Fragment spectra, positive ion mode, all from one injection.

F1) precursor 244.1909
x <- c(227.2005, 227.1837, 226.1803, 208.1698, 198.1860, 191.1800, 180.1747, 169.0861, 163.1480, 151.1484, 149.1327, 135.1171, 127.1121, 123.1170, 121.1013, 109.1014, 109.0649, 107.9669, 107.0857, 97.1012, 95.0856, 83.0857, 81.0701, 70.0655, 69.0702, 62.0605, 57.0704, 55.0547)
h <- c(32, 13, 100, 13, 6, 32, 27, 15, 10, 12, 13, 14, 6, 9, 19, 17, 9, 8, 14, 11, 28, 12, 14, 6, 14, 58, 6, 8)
annotation <- c(NA, NA, "C13H24NO2+ loss of H2O", "C13H22NO+ loss of 2 H2O", "C12H24NO+ loss of CH2O2", NA, "C12H22N+ loss of CH2O2 + H2O", NA, "C12H19+ loss of CH7NO3", "C11H19+ loss of C2H7NO3", "C11H17+ loss of C2H9NO3", "C10H15+", "C8H15O+", "C9H15+", "C9H13+", "C8H13+", "C7H9O+", NA, "C8H11+", "C7H13+", "C7H11+", "C6H11+", "C6H9+", "C4H8N+", "C5H9+", "C2H8NO+", "C4H9+", "C4H7+")
The ion is C13H26NO3+. Estimated probability 0.93. RT 4.9 min.

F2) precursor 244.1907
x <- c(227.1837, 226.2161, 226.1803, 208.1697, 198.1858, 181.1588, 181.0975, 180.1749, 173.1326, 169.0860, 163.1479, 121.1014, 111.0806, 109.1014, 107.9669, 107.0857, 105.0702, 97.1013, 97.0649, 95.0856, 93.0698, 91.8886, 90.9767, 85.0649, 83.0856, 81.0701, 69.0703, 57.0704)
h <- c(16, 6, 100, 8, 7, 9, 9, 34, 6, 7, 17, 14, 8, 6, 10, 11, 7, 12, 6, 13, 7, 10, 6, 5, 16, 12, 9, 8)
annotation <- c(NA, NA, "C13H24NO2+ loss of H2O", "C13H22NO+ loss of 2 H2O", "C12H24NO+ loss of CH2O2", "C12H21O+ loss of CH5NO2", NA, "C12H22N+ loss of CH2O2 + H2O", "C13H17+ loss of H9NO3", NA, "C12H19+ loss of CH7NO3", "C9H13+", "C7H11O+", "C8H13+", NA, "C8H11+", "C8H9+", "C7H13+", "C6H9O+", "C7H11+", "C7H9+", NA, NA, "C5H9O+", "C6H11+", "C6H9+", "C5H9+", "C4H9+")
Likely formula C13H25NO3 ([M+H]+, ion C13H26NO3+). Estimated probability 0.94. RT 4.1 min.
Possible structures for C13H25NO3 [M+H]+ (probability): 13-amino-13-oxotridecanoic acid, NC(=O)CCCCCCCCCCCC(=O)O (in silico), p=0.21; none of these, p=0.79

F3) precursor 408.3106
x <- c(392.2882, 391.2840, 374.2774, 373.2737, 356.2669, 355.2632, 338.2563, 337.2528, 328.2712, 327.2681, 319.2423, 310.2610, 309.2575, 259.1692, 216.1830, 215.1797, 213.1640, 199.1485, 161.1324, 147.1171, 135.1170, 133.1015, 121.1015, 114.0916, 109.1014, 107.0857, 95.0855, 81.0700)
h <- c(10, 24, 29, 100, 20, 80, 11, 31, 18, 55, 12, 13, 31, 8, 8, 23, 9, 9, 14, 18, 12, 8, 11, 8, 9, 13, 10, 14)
annotation <- c(NA, "C24H39O4+ loss of NH3", NA, "C24H37O3+ loss of H2O + NH3", NA, "C24H35O2+ loss of 2 H2O + NH3", NA, "C24H33O+ loss of H9NO3", NA, "C23H35O+ loss of CH7NO3", "C24H31+ loss of H11NO4", NA, "C23H33+ loss of CH9NO4", NA, NA, "C16H23+", "C16H21+", "C15H19+", "C12H17+", "C11H15+", "C10H15+", "C10H13+", "C9H13+", NA, "C8H13+", "C8H11+", "C7H11+", "C6H9+")
The ion is C24H42NO4+. Estimated probability 1.00. RT 4.5 min.

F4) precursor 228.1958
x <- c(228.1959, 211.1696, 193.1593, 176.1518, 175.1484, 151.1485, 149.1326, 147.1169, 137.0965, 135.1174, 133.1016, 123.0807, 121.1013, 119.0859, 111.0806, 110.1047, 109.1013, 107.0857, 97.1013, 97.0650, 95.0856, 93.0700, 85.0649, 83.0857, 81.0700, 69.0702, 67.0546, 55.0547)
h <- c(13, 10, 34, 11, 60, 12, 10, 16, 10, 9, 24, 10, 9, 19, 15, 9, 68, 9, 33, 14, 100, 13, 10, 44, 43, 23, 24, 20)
annotation <- c("precursor", "C13H23O2+ loss of NH3", "C13H21O+ loss of H2O + NH3", NA, "C13H19+ loss of 2 H2O + NH3", "C11H19+ loss of C2H7NO2", "C11H17+ loss of C2H9NO2", "C11H15+ loss of C2H11NO2", NA, "C10H15+ loss of C3H11NO2", "C10H13+ loss of C3H13NO2", "C8H11O+", "C9H13+", "C9H11+", "C7H11O+", NA, "C8H13+", "C8H11+", "C7H13+", "C6H9O+", "C7H11+", "C7H9+", "C5H9O+", "C6H11+", "C6H9+", "C5H9+", "C5H7+", "C4H7+")
The ion is C13H26NO2+. Estimated probability 1.00. RT 4.5 min.

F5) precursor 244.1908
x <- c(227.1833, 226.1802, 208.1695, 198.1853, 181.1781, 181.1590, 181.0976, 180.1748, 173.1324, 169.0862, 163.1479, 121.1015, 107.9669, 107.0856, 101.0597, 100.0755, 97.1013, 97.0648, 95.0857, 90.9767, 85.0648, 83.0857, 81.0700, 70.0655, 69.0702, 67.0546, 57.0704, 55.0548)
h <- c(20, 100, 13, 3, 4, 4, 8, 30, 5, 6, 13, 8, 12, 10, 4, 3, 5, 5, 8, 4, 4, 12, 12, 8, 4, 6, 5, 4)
annotation <- c(NA, "C13H24NO2+ loss of H2O", "C13H22NO+ loss of 2 H2O", NA, NA, "C12H21O+ loss of CH5NO2", NA, "C12H22N+ loss of CH2O2 + H2O", "C13H17+ loss of H9NO3", NA, "C12H19+ loss of CH7NO3", "C9H13+", NA, "C8H11+", NA, NA, "C7H13+", "C6H9O+", "C7H11+", NA, "C5H9O+", "C6H11+", "C6H9+", "C4H8N+", "C5H9+", "C5H7+", "C4H9+", "C4H7+")
Likely formula C13H25NO3 ([M+H]+, ion C13H26NO3+). Estimated probability 0.94. RT 4.6 min.
Possible structures for C13H25NO3 [M+H]+ (probability): 13-amino-13-oxotridecanoic acid, NC(=O)CCCCCCCCCCCC(=O)O (in silico), p=0.21; none of these, p=0.79

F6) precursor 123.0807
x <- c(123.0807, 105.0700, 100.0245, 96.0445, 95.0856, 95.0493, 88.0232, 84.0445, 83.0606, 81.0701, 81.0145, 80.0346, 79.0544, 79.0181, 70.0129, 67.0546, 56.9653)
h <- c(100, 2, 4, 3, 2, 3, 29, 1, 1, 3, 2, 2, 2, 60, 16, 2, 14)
annotation <- c("precursor", NA, NA, NA, NA, "C6H7O+ loss of C2H4", NA, NA, NA, "C6H9+ loss of C2H2O", NA, NA, NA, "C5H3O+ loss of C3H8", NA, NA, NA)
Likely formula C8H10O ([M+H]+, ion C8H11O+). Estimated probability 0.99. RT 3.5 min.

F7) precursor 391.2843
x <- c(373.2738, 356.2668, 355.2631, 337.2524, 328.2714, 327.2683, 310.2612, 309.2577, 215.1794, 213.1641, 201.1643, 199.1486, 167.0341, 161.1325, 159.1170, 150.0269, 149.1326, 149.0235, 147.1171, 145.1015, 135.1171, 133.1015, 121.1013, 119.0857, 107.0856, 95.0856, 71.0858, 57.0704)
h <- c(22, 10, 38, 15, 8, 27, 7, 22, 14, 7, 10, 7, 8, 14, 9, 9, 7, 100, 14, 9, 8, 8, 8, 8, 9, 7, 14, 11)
annotation <- c("C24H37O3+ loss of H2O", NA, "C24H35O2+ loss of 2 H2O", "C24H33O+ loss of 3 H2O", NA, "C23H35O+ loss of CH2O2 + H2O", NA, "C23H33+ loss of CH6O4", "C16H23+", "C16H21+", "C15H21+", "C15H19+", "C8H7O4+", "C12H17+", "C12H15+", NA, "C11H17+", "C8H5O3+", "C11H15+", "C11H13+", "C10H15+", "C10H13+", "C9H13+", "C9H11+", "C8H11+", "C7H11+", "C5H11+", "C4H9+")
The ion is C24H39O4+. Class: Steroids and steroid derivatives. Estimated probability 1.00. RT 4.5 min.

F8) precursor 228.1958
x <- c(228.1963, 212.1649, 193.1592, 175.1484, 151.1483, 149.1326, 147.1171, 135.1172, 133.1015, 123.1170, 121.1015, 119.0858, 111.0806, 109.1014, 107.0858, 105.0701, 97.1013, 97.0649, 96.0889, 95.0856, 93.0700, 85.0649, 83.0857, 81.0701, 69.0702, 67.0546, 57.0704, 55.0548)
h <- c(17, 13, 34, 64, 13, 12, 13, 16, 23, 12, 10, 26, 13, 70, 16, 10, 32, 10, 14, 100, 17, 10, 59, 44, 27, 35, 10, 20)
annotation <- c("precursor", "C12H22NO2+ loss of CH4", "C13H21O+ loss of H2O + NH3", "C13H19+ loss of 2 H2O + NH3", "C11H19+ loss of C2H7NO2", "C11H17+ loss of C2H9NO2", "C11H15+ loss of C2H11NO2", "C10H15+ loss of C3H11NO2", "C10H13+ loss of C3H13NO2", "C9H15+", "C9H13+", "C9H11+", "C7H11O+", "C8H13+", "C8H11+", "C8H9+", "C7H13+", "C6H9O+", NA, "C7H11+", "C7H9+", "C5H9O+", "C6H11+", "C6H9+", "C5H9+", "C5H7+", "C4H9+", "C4H7+")
The ion is C13H26NO2+. Estimated probability 1.00. RT 4.9 min.

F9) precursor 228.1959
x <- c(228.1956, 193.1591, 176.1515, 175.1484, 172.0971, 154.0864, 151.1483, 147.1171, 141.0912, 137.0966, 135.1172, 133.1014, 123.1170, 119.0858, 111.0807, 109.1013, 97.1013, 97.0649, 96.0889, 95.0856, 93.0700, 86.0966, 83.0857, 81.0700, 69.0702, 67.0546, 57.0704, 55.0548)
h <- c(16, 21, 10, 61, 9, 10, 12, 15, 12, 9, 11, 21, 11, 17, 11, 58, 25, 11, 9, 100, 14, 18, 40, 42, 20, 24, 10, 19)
annotation <- c("precursor", "C13H21O+ loss of H2O + NH3", NA, "C13H19+ loss of 2 H2O + NH3", NA, NA, "C11H19+ loss of C2H7NO2", "C11H15+ loss of C2H11NO2", "C8H13O2+ loss of C5H13N", NA, "C10H15+ loss of C3H11NO2", "C10H13+ loss of C3H13NO2", "C9H15+", "C9H11+", "C7H11O+", "C8H13+", "C7H13+", "C6H9O+", NA, "C7H11+", "C7H9+", "C5H12N+", "C6H11+", "C6H9+", "C5H9+", "C5H7+", "C4H9+", "C4H7+")
The ion is C13H26NO2+. Estimated probability 1.00. RT 4.0 min.

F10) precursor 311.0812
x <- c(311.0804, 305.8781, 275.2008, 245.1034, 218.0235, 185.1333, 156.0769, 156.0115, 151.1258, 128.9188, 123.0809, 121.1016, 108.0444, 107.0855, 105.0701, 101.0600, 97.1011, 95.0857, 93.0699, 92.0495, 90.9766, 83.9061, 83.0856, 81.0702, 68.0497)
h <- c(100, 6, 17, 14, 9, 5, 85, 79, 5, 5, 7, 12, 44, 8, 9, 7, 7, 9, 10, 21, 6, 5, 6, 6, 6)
annotation <- c("precursor", NA, NA, "C12H13N4O2+ loss of H2O2S", "C6H8N3O4S+ loss of C6H7N", NA, "C6H10N3O2+", "C6H6NO2S+", NA, NA, NA, NA, "C6H6NO+", NA, NA, NA, NA, NA, NA, "C6H6N+", NA, NA, NA, NA, NA)
[M+H]+ of C12H14N4O4S. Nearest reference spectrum Sulfadimethoxine, COc1cc(NS(=O)(=O)c2ccc(N)cc2)nc(OC)n1; the fit is partial, so an isomer is as likely. Ambiguous: Sulfadoxine (COc1ncnc(NS(=O)(=O)c2ccc(N)cc2)c1OC) fits too. RT 3.6 min.

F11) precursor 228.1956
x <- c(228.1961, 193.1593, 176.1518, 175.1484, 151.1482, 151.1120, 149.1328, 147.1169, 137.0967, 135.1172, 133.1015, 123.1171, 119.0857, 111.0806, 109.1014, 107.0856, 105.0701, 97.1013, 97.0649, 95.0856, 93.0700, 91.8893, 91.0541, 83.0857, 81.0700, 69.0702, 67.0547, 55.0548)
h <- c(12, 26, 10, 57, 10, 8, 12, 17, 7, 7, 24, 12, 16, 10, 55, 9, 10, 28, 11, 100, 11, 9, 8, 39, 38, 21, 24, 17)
annotation <- c("precursor", "C13H21O+ loss of H2O + NH3", NA, "C13H19+ loss of 2 H2O + NH3", "C11H19+ loss of C2H7NO2", "C10H15O+ loss of C3H11NO", "C11H17+ loss of C2H9NO2", "C11H15+ loss of C2H11NO2", NA, "C10H15+ loss of C3H11NO2", "C10H13+ loss of C3H13NO2", "C9H15+", "C9H11+", "C7H11O+", "C8H13+", "C8H11+", "C8H9+", "C7H13+", "C6H9O+", "C7H11+", "C7H9+", NA, "C7H7+", "C6H11+", "C6H9+", "C5H9+", "C5H7+", "C4H7+")
The ion is C13H26NO2+. Estimated probability 1.00. RT 4.7 min.

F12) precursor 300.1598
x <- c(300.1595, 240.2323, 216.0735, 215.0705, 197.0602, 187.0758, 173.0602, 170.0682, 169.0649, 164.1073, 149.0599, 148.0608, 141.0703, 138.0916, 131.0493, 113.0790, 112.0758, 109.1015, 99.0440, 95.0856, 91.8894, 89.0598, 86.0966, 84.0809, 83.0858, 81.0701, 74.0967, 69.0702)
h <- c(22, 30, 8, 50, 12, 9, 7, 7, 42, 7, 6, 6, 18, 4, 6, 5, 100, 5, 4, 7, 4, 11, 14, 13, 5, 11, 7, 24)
annotation <- c("precursor", NA, NA, "C13H11O3+ loss of C5H11N", "C13H9O2+", "C12H11O2+", "C11H9O2+", NA, "C12H9O+", "C10H14NO+", "C9H9O2+", NA, "C11H9+", "C8H12NO+", "C9H7O+", NA, "C6H10NO+", "C8H13+", "C5H7O2+", "C7H11+", NA, NA, "C5H12N+", "C5H10N+", "C6H11+", "C6H9+", "C4H12N+", "C5H9+")
Likely formula C18H21NO3 ([M+H]+, ion C18H22NO3+). Estimated probability 0.96. RT 4.2 min.
Possible structures for C18H21NO3 [M+H]+ (probability): O=C(C=CC=CC=Cc1ccc(O)c(O)c1)N1CCCCC1, p=0.45; O=C(CC=CC=Cc1ccc2c(c1)OCO2)N1CCCCC1, p=0.09; none of these, p=0.46

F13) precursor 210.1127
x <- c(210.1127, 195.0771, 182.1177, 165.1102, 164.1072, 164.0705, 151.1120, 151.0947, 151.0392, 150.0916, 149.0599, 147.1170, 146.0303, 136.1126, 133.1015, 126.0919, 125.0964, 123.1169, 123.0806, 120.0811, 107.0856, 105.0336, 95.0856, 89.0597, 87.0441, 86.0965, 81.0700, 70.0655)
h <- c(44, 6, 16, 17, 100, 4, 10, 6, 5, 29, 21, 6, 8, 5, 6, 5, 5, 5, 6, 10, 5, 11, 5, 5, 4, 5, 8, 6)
annotation <- c("precursor", NA, "C10H16NO2+ loss of CO", NA, "C10H14NO+ loss of CH2O2", "C9H10NO2+ loss of C2H6O", "C10H15O+ loss of CHNO2", NA, "C8H7O3+ loss of C3H9N", "C9H12NO+ loss of C2H4O2", "C9H9O2+ loss of C2H7NO", NA, NA, "C9H14N+ loss of C2H2O3", "C10H13+ loss of CH3NO3", "C7H12NO+ loss of C4H4O2", "C8H13O+ loss of C3H3NO2", "C9H15+ loss of C2HNO3", "C8H11O+ loss of C3H5NO2", "C8H10N+ loss of C3H6O3", "C8H11+", "C7H5O+", "C7H11+", NA, "C4H7O2+", "C5H12N+", "C6H9+", "C4H8N+")
Likely formula C11H15NO3 ([M+H]+, ion C11H16NO3+). Estimated probability 0.77. RT 3.4 min.

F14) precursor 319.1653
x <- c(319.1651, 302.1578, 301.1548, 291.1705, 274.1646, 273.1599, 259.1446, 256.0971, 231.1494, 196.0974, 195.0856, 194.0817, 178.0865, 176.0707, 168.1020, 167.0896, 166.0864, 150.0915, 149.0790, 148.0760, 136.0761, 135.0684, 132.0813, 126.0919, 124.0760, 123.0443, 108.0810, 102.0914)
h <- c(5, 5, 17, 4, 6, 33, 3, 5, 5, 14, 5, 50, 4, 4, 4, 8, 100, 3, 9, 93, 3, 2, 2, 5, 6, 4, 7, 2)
annotation <- c("precursor", NA, "C17H21N2O3+ loss of H2O", "C16H23N2O3+ loss of CO", NA, "C16H21N2O2+ loss of CH2O2", NA, "C15H14NO3+ loss of C2H9NO", "C14H19N2O+ loss of C3H4O3", "C10H14NO3+", NA, "C10H12NO3+", NA, NA, "C9H14NO2+", NA, "C9H12NO2+", NA, NA, "C9H10NO+", NA, NA, NA, "C7H12NO+", "C7H10NO+", "C7H7O2+", "C7H10N+", NA)
Likely formula C17H22N2O4 ([M+H]+, ion C17H23N2O4+). Estimated probability 0.95. RT 3.2 min.

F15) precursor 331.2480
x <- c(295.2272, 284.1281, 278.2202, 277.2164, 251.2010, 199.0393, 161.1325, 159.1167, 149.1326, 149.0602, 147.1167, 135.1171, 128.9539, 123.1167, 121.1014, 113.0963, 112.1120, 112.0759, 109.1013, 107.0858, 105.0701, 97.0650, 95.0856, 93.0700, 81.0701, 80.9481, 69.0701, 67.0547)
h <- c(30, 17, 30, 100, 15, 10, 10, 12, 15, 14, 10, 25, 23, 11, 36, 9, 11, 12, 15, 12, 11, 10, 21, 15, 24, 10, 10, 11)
annotation <- c("C18H31O3+ loss of 2 H2O", NA, NA, "C18H29O2+ loss of 3 H2O", "C16H27O2+ loss of C2H8O3", NA, "C12H17+", "C12H15+", "C11H17+", "C9H9O2+", "C11H15+", "C10H15+", NA, "C9H15+", "C9H13+", "C7H13O+", NA, NA, "C8H13+", "C8H11+", "C8H9+", "C6H9O+", "C7H11+", "C7H9+", "C6H9+", NA, "C5H9+", "C5H7+")
Likely formula C18H34O5 ([M+H]+, ion C18H35O5+). Estimated probability 0.93. RT 4.4 min.

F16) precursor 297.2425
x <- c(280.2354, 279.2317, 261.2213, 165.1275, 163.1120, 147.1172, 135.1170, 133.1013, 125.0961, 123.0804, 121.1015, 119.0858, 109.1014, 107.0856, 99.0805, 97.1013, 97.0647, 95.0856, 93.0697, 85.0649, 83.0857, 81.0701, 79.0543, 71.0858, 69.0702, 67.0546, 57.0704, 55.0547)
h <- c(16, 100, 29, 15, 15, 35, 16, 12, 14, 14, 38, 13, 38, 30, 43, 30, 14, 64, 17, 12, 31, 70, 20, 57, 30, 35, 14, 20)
annotation <- c(NA, "C18H31O2+ loss of H2O", "C18H29O+ loss of 2 H2O", "C11H17O+", "C11H15O+", "C11H15+", "C10H15+", "C10H13+", "C8H13O+", "C8H11O+", "C9H13+", "C9H11+", "C8H13+", "C8H11+", "C6H11O+", "C7H13+", "C6H9O+", "C7H11+", "C7H9+", "C5H9O+", "C6H11+", "C6H9+", "C6H7+", "C5H11+", "C5H9+", "C5H7+", "C4H9+", "C4H7+")
The ion is C18H33O3+. Estimated probability 1.00. RT 4.9 min.

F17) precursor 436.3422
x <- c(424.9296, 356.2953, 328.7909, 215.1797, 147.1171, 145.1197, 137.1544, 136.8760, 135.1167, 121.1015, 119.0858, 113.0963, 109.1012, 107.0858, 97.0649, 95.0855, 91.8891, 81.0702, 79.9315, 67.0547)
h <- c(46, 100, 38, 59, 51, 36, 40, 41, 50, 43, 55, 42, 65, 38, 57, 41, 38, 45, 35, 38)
annotation <- c(NA, "C24H38NO+ loss of C2H8O3", NA, "C16H23+", "C11H15+", NA, NA, NA, "C10H15+", "C9H13+", "C9H11+", "C7H13O+", "C8H13+", "C8H11+", "C6H9O+", "C7H11+", NA, "C6H9+", NA, "C5H7+")
The ion is C26H46NO4+. Estimated probability 0.97. RT 4.5 min.
Possible structures (probability): N-(3,12-Dihydroxycholan-24-yl)glycine, CC(CCCNCC(=O)O)C1CCC2C3CCC4CC(O)CCC4(C)C3CC(O)C12C as [M+H]+, p=0.12; Maxacalcitol, C=C1C(=CC=C2CCCC3(C)C2CCC3C(C)OCCC(C)(C)O)CC(O)CC1O as [M+NH4]+, p=0.09; none of these, p=0.79

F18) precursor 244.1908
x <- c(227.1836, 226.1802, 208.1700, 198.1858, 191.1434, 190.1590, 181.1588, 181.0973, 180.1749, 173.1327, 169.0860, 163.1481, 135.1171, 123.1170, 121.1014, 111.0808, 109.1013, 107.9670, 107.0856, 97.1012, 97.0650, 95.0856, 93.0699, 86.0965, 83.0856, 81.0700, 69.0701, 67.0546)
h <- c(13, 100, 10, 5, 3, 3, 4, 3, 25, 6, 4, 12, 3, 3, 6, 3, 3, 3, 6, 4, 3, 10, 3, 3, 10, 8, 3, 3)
annotation <- c(NA, "C13H24NO2+ loss of H2O", "C13H22NO+ loss of 2 H2O", "C12H24NO+ loss of CH2O2", NA, NA, "C12H21O+ loss of CH5NO2", NA, "C12H22N+ loss of CH2O2 + H2O", "C13H17+ loss of H9NO3", NA, "C12H19+ loss of CH7NO3", NA, NA, "C9H13+", NA, NA, NA, "C8H11+", "C7H13+", NA, "C7H11+", NA, NA, "C6H11+", "C6H9+", NA, NA)
Likely formula C13H25NO3 ([M+H]+, ion C13H26NO3+). Estimated probability 0.96. RT 4.0 min.
Possible structures for C13H25NO3 [M+H]+ (probability): 13-amino-13-oxotridecanoic acid, NC(=O)CCCCCCCCCCCC(=O)O (in silico), p=0.21; none of these, p=0.79

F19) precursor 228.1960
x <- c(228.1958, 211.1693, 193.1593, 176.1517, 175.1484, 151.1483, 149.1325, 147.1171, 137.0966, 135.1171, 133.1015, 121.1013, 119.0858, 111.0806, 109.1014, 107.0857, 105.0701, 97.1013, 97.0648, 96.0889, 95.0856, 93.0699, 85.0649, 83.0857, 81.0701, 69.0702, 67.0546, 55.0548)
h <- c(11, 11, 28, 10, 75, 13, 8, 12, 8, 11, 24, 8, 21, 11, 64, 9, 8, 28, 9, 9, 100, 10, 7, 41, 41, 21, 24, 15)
annotation <- c("precursor", "C13H23O2+ loss of NH3", "C13H21O+ loss of H2O + NH3", NA, "C13H19+ loss of 2 H2O + NH3", "C11H19+ loss of C2H7NO2", "C11H17+ loss of C2H9NO2", "C11H15+ loss of C2H11NO2", NA, "C10H15+ loss of C3H11NO2", "C10H13+ loss of C3H13NO2", "C9H13+", "C9H11+", "C7H11O+", "C8H13+", "C8H11+", "C8H9+", "C7H13+", "C6H9O+", NA, "C7H11+", "C7H9+", "C5H9O+", "C6H11+", "C6H9+", "C5H9+", "C5H7+", "C4H7+")
The ion is C13H26NO2+. Estimated probability 1.00. RT 4.3 min.

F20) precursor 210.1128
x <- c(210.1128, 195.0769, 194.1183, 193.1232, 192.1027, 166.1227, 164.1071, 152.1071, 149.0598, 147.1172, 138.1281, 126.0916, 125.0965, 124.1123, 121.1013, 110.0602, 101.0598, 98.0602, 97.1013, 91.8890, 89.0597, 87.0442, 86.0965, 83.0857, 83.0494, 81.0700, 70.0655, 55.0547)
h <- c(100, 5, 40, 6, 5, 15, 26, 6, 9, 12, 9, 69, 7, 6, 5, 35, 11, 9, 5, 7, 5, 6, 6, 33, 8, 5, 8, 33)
annotation <- c("precursor", NA, NA, NA, "C11H14NO2+ loss of H2O", "C10H16NO+ loss of CO2", "C10H14NO+ loss of CH2O2", "C9H14NO+ loss of C2H2O2", "C9H9O2+ loss of C2H7NO", NA, "C9H16N+ loss of C2O3", "C7H12NO+ loss of C4H4O2", "C8H13O+ loss of C3H3NO2", "C8H14N+ loss of C3H2O3", "C9H13+ loss of C2H3NO3", "C6H8NO+", "C5H9O2+", "C5H8NO+", "C7H13+", NA, NA, "C4H7O2+", "C5H12N+", "C6H11+", "C5H7O+", "C6H9+", "C4H8N+", "C4H7+")
The ion is C11H16NO3+. Estimated probability 0.98. RT 3.1 min.

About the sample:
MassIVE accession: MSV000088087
